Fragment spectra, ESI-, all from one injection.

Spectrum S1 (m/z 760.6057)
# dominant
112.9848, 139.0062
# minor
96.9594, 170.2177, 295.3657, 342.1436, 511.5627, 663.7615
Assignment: The ion is C44H83NNaO7-. This ion alone may not settle the call. Confidence 0.98. Elutes at 598 s. CE 35.
Assigned peaks: 112.9848 = C2H2NaO4-

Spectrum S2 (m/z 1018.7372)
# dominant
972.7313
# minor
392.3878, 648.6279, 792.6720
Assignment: The ion is C55H104NO15-. Confidence 0.99. Elutes at 575 s. CE 35.
Assigned peaks: 648.6279 = C42H82NO3- | 972.7313 = C54H102NO13- loss of CH2O2

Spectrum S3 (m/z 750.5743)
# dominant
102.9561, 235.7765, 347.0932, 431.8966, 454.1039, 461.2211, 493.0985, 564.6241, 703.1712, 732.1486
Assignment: Unknown. Elutes at 595 s. CE 35.

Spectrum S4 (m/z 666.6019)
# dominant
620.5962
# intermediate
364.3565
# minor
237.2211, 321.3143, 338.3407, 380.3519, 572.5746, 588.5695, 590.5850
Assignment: The ion is C41H80NO5-. Confidence 1.00. Elutes at 600 s. CE 35.
Assigned peaks: 237.2211 = C16H29O- | 321.3143 = C22H41O- | 338.3407 = C22H44NO- | 364.3565 = C24H46NO- | 590.5850 = C39H76NO2- loss of C2H4O3 | 620.5962 = C40H78NO3- loss of CH2O2

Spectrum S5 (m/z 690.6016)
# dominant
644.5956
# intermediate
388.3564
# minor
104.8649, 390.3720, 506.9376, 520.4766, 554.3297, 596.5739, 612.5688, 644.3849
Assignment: The ion is C43H80NO5-. Confidence 1.00. Elutes at 572 s. CE 35.
Assigned peaks: 388.3564 = C26H46NO- | 390.3720 = C26H48NO- | 520.4766 = C33H62NO3- | 596.5739 = C41H74NO- loss of C2H6O4 | 612.5688 = C41H74NO2- loss of C2H6O3 | 644.5956 = C42H78NO3- loss of CH2O2

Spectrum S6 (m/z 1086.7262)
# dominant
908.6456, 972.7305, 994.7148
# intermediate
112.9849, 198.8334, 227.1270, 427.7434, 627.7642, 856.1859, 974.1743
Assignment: The ion is C56H105NNaO17-. This ion alone may not settle the call. Confidence 0.95. Elutes at 570 s. CE 35.
Assigned peaks: 112.9849 = C2H2NaO4- | 908.6456 = C49H91NNaO12-

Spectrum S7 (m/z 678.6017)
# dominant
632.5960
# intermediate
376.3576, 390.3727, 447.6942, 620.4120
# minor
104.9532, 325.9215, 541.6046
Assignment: The ion is C42H80NO5-. Confidence 1.00. Elutes at 572 s. CE 35.
Assigned peaks: 376.3576 = C25H46NO- | 390.3727 = C26H48NO- | 632.5960 = C41H78NO3- loss of CH2O2

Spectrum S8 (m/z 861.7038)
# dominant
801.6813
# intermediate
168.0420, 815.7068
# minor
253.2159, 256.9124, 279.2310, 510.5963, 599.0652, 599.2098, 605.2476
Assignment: sphingomyelin; SM 42:0;O2; C47H97N2O6P; [M+HCOO]-. Elutes at 597 s. CE 35.
Assigned peaks: 168.0420 = C4H11NO4P- | 253.2159 = C16H29O2- | 279.2310 = C18H31O2- | 801.6813 = C46H94N2O6P- loss of C2H4O2

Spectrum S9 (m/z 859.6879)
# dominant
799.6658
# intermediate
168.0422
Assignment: Level 3: SM 42:1;O2 | C47H95N2O6P | [M+HCOO]-. Elutes at 586 s. CE 35.
Assigned peaks: 168.0422 = C4H11NO4P- | 799.6658 = C46H92N2O6P- loss of C2H4O2

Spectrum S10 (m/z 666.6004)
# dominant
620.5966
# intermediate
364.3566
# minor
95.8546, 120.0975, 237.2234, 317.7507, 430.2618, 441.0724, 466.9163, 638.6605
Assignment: The ion is C41H80NO5-. Confidence 1.00. Elutes at 591 s. CE 35.
Assigned peaks: 237.2234 = C16H29O- | 364.3566 = C24H46NO- | 620.5966 = C40H78NO3- loss of CH2O2

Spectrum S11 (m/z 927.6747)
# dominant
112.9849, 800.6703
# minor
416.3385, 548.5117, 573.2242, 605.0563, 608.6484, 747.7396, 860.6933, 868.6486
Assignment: The ion is C49H97N2NaO10P-. This ion alone may not settle the call. Confidence 0.94. Elutes at 579 s. CE 35.
Assigned peaks: 112.9849 = C2H2NaO4-

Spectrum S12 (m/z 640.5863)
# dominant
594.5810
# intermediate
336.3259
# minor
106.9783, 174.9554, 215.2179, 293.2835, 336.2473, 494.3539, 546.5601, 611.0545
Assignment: The ion is C39H78NO5-. Confidence 1.00. Elutes at 581 s. CE 35.
Assigned peaks: 293.2835 = C20H37O- | 336.3259 = C22H42NO- | 546.5601 = C37H72NO- loss of C2H6O4 | 594.5810 = C38H76NO3- loss of CH2O2

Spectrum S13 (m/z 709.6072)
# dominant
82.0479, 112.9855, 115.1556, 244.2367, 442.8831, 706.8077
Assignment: No annotation. Elutes at 599 s. CE 35.

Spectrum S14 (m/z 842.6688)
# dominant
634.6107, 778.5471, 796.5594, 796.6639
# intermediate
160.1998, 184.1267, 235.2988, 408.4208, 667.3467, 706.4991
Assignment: The ion is C48H92NO10-. Confidence 0.96. Elutes at 578 s. CE 35.
Assigned peaks: 408.4208 = C27H54NO- | 634.6107 = C41H80NO3- | 796.6639 = C47H90NO8- loss of CH2O2

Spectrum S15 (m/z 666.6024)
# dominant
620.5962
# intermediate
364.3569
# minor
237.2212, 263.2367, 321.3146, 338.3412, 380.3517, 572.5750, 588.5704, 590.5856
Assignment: The ion is C41H80NO5-. Confidence 1.00. Elutes at 594 s. CE 35.
Assigned peaks: 237.2212 = C16H29O- | 321.3146 = C22H41O- | 338.3412 = C22H44NO- | 364.3569 = C24H46NO- | 590.5856 = C39H76NO2- loss of C2H4O3 | 620.5962 = C40H78NO3- loss of CH2O2

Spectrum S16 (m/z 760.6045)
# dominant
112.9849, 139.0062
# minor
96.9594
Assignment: The ion is C44H83NNaO7-. This ion alone may not settle the call. Confidence 0.98. Elutes at 595 s. CE 35.
Assigned peaks: 112.9849 = C2H2NaO4-

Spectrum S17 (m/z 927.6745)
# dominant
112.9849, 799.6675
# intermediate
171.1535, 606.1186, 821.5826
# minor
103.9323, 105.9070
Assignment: The ion is C49H97N2NaO10P-. This ion alone may not settle the call. Confidence 0.97. Elutes at 586 s. CE 35.
Assigned peaks: 112.9849 = C2H2NaO4-

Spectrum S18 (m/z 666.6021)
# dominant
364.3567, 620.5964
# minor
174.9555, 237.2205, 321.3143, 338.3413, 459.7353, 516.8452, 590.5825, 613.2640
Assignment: The ion is C41H80NO5-. Confidence 1.00. Elutes at 603 s. CE 35.
Assigned peaks: 237.2205 = C16H29O- | 321.3143 = C22H41O- | 338.3413 = C22H44NO- | 364.3567 = C24H46NO- | 590.5825 = C39H76NO2- loss of C2H4O3 | 620.5964 = C40H78NO3- loss of CH2O2

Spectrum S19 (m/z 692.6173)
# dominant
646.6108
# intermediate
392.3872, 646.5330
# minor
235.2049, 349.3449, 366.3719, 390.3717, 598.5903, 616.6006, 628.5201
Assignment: The ion is C43H82NO5-. Confidence 1.00. Elutes at 601 s. CE 35.
Assigned peaks: 349.3449 = C24H45O- | 366.3719 = C24H48NO- | 390.3717 = C26H48NO- | 392.3872 = C26H50NO- | 616.6006 = C41H78NO2- loss of C2H4O3 | 646.6108 = C42H80NO3- loss of CH2O2

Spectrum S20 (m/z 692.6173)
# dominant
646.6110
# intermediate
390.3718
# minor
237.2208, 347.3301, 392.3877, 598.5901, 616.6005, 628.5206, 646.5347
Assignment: The ion is C43H82NO5-. Confidence 1.00. Elutes at 598 s. CE 35.
Assigned peaks: 237.2208 = C16H29O- | 390.3718 = C26H48NO- | 392.3877 = C26H50NO- | 616.6005 = C41H78NO2- loss of C2H4O3 | 646.6110 = C42H80NO3- loss of CH2O2

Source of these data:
Organism: Homo sapiens
Acquired on: Obitrap ID-X Tribrid
Study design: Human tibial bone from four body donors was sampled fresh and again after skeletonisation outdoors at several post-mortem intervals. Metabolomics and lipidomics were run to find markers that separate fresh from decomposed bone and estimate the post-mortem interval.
Method: HILIC, negative ESI, metabolomics
Decomposition stage: Skeletonised
Time: 872 days post-mortem
Clinical group: deceased body donor
Material: tibial bone
Title: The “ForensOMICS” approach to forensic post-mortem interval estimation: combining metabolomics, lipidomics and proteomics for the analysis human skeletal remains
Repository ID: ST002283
